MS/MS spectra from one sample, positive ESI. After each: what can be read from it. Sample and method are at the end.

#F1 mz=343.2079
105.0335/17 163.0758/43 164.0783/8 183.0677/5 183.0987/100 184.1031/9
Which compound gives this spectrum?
The ion is C16H32NaO6+. RT = 59 s.
Fragment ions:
- m/z 105.0335 C7H5O+
- m/z 163.0758 C10H11O2+
- m/z 183.0987 C8H16NaO3+

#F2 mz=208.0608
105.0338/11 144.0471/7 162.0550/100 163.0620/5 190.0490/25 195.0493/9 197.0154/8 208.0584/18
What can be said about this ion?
Ion C10H10NO4+, likely [M+H]+ of C10H9NO4; structure open. RT = 93 s.
Candidates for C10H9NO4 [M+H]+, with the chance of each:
- 2-(6-hydroxy-2-oxo-1,3-dihydroindol-3-yl)acetic acid, O=C(O)CC1C(=O)Nc2cc(O)ccc21, p=0.08
- 2-(7-hydroxy-2-oxo-1,3-dihydroindol-3-yl)acetic acid, O=C(O)CC1C(=O)Nc2c(O)cccc21, p=0.07
- 2-(5-hydroxy-2-oxo-1,3-dihydroindol-3-yl)acetic acid, O=C(O)CC1C(=O)Nc2ccc(O)cc21 (in silico), p=0.05
- not listed, p=0.80
Fragment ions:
- m/z 105.0338 C7H5O+
- m/z 162.0550 C9H8NO2+ loss of CH2O2
- m/z 190.0490 C10H8NO3+ loss of H2O
- m/z 208.0584 C10H10NO4+ precursor

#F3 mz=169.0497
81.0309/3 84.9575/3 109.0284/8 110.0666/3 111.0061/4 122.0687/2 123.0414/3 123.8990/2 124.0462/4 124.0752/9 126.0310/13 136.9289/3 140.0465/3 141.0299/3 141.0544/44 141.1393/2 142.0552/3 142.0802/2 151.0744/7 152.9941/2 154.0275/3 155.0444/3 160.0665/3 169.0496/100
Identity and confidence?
Ion C8H9O4+, likely [M+H]+ of C8H8O4; structure open. RT = 97 s.
Candidates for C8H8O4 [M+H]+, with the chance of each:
- 2,6-Dimethoxyquinone, COC1=CC(=O)C=C(OC)C1=O, p=0.22
- 3-methoxy-6-methylcyclohex-5-ene-1,2,4-trione, COC1C(=O)C=C(C)C(=O)C1=O, p=0.06
- not listed, p=0.72
Fragment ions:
- m/z 109.0284 C6H5O2+ loss of C2H4O2
- m/z 126.0310 C6H6O3+•
- m/z 141.0544 C7H9O3+ loss of CO
- m/z 169.0496 C8H9O4+ precursor

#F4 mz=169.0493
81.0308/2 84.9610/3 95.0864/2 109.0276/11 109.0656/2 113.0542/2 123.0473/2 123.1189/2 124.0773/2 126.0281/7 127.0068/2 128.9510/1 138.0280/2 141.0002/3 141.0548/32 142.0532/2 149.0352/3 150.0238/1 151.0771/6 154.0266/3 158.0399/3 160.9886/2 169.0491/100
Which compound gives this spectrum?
Ion C8H9O4+, likely [M+H]+ of C8H8O4; structure open. RT = 98 s.
Candidates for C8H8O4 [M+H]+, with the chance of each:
- 2,6-Dimethoxyquinone, COC1=CC(=O)C=C(OC)C1=O, p=0.19
- 3-methoxy-6-methylcyclohex-5-ene-1,2,4-trione, COC1C(=O)C=C(C)C(=O)C1=O, p=0.09
- (2-hydroxy-4-methoxyphenyl) formate, COc1ccc(OC=O)c(O)c1, p=0.09
- not listed, p=0.63
Fragment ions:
- m/z 109.0276 C6H5O2+ loss of C2H4O2
- m/z 141.0548 C7H9O3+ loss of CO
- m/z 169.0491 C8H9O4+ precursor

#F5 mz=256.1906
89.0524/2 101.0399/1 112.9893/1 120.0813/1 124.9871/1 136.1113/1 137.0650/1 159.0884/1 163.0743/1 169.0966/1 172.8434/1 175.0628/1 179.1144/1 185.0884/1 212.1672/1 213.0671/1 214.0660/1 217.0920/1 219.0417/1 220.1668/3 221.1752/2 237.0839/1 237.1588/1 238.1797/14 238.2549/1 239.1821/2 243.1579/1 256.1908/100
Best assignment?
The ion is C14H26NO3+. RT = 118 s.
Fragment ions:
- m/z 120.0813 C8H10N+
- m/z 136.1113 C9H14N+
- m/z 238.1797 C14H24NO2+ loss of H2O
- m/z 256.1908 C14H26NO3+ precursor

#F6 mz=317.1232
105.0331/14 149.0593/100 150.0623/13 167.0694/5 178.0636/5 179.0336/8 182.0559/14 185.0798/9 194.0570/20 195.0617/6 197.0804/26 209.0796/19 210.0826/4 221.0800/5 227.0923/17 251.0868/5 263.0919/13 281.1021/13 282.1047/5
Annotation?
The ion is C14H21O8+. Possibly formed in the source. RT = 124 s.
Fragment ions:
- m/z 105.0331 C7H5O+
- m/z 149.0593 C9H9O2+
- m/z 167.0694 C9H11O3+
- m/z 185.0798 C9H13O4+
- m/z 194.0570 C10H10O4+•
- m/z 197.0804 C10H13O4+
- m/z 221.0800 C12H13O4+ loss of C2H8O4
- m/z 263.0919 C14H15O5+ loss of 3 H2O
- m/z 281.1021 C14H17O6+ loss of 2 H2O

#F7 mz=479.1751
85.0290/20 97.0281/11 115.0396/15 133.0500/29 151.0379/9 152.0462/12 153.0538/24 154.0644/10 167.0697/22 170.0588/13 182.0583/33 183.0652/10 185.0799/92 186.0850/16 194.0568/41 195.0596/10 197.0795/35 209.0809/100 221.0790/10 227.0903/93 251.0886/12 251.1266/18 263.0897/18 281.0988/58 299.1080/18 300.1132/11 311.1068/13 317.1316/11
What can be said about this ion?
[M+H]+ of C20H30O13. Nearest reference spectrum Kelampayoside A, COc1cc(OC2OC(COC3OCC(O)(CO)C3O)C(O)C(O)C2O)cc(OC)c1OC; the fit is partial, so an isomer is as likely. The spectrum does not separate it from 2-[(3,4,5-trihydroxyoxan-2-yl)oxymethyl]-6-(3,4,5-trimethoxyphenoxy)oxane-3,4,5-triol (COc1cc(OC2OC(COC3OCC(O)C(O)C3O)C(O)C(O)C2O)cc(OC)c1OC). RT = 124 s.
Fragment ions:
- m/z 85.0290 C4H5O2+
- m/z 97.0281 C5H5O2+
- m/z 115.0396 C5H7O3+
- m/z 133.0500 C5H9O4+
- m/z 152.0462 C8H8O3+•
- m/z 153.0538 C8H9O3+
- m/z 167.0697 C9H11O3+
- m/z 183.0652 C9H11O4+
- m/z 185.0799 C9H13O4+
- m/z 194.0568 C10H10O4+•
- m/z 209.0809 C11H13O4+
- m/z 227.0903 C11H15O5+

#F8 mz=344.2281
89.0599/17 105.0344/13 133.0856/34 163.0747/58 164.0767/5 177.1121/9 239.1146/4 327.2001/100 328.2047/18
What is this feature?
[M+NH4]+ of C14H30O8: heptaethylene glycol, OCCOCCOCCOCCOCCOCCOCCO. RT = 127 s.
Candidates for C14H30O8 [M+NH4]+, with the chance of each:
- heptaethylene glycol, OCCOCCOCCOCCOCCOCCOCCO, p=0.91
- not listed, p=0.09
Fragment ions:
- m/z 89.0599 C4H9O2+ (*CCOCCO)
- m/z 105.0344 C7H5O+
- m/z 133.0856 C6H13O3+ (*CCOCCOCCO)
- m/z 163.0747 C10H11O2+
- m/z 177.1121 C8H17O4+ (*CCOCCOCCOCCO)
- m/z 327.2001 C14H31O8+ loss of NH3

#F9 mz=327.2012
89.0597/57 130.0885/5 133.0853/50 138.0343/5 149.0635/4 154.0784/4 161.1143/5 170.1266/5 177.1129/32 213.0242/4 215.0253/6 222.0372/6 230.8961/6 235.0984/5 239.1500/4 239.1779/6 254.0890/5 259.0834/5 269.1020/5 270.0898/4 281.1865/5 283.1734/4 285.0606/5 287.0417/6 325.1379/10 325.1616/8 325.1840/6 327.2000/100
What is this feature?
[M+H]+ of C14H30O8: heptaethylene glycol, OCCOCCOCCOCCOCCOCCOCCO. Class: Organooxygen compounds. RT = 128 s.
Candidates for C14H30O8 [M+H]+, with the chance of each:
- heptaethylene glycol, OCCOCCOCCOCCOCCOCCOCCO, p=0.91
- not listed, p=0.09
Fragment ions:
- m/z 89.0597 C4H9O2+ (*CCOCCO)
- m/z 133.0853 C6H13O3+ (*CCOCCOCCO)
- m/z 177.1129 C8H17O4+ (*CCOCCOCCOCCO)
- m/z 327.2000 C14H31O8+ precursor

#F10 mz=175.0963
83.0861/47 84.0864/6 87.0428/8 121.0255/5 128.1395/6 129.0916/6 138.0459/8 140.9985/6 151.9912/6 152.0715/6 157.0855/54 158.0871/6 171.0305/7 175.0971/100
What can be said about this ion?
Ion C8H15O4+, likely [M+H]+ of C8H14O4; structure open. RT = 150 s.
Candidates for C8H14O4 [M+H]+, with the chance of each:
- Suberic acid, O=C(O)CCCCCCC(=O)O, p=0.15
- 5-formyloxyhexyl formate, CC(CCCCOC=O)OC=O, p=0.03
- not listed, p=0.82
Fragment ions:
- m/z 83.0861 C6H11+ loss of C2H4O4
- m/z 129.0916 C7H13O2+ loss of CH2O2
- m/z 157.0855 C8H13O3+ loss of H2O
- m/z 175.0971 C8H15O4+ precursor

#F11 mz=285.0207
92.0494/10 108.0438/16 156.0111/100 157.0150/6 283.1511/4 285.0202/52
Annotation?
[M+H]+ of C10H9ClN4O2S: Sulfachloropyridazine, Nc1ccc(S(=O)(=O)Nc2ccc(Cl)nn2)cc1. RT = 154 s.
Candidates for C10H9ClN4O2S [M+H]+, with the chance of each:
- Sulfachloropyridazine, Nc1ccc(S(=O)(=O)Nc2ccc(Cl)nn2)cc1, p=0.91
- Sulfaclozine, Nc1ccc(S(=O)(=O)Nc2cncc(Cl)n2)cc1, p=0.04
- not listed, p=0.05
Fragment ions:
- m/z 92.0494 C6H6N+ (*c1ccc(N)cc1)
- m/z 108.0438 C6H6NO+
- m/z 156.0111 C6H6NO2S+ (*S(=O)(=O)c1ccc(N)cc1)
- m/z 285.0202 C10H10ClN4O2S+ precursor

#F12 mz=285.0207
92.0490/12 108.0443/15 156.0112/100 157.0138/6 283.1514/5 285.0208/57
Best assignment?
[M+H]+ of C10H9ClN4O2S: Sulfachloropyridazine, Nc1ccc(S(=O)(=O)Nc2ccc(Cl)nn2)cc1. RT = 155 s.
Candidates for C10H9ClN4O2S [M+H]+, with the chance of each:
- Sulfachloropyridazine, Nc1ccc(S(=O)(=O)Nc2ccc(Cl)nn2)cc1, p=0.91
- Sulfaclozine, Nc1ccc(S(=O)(=O)Nc2cncc(Cl)n2)cc1, p=0.04
- not listed, p=0.05
Fragment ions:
- m/z 92.0490 C6H6N+ (*c1ccc(N)cc1)
- m/z 108.0443 C6H6NO+
- m/z 156.0112 C6H6NO2S+ (*S(=O)(=O)c1ccc(N)cc1)
- m/z 285.0208 C10H10ClN4O2S+ precursor

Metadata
Organism or sample type: Homo sapiens
Acquired on: maXis
Material: feces
Study: Danone fermentation study
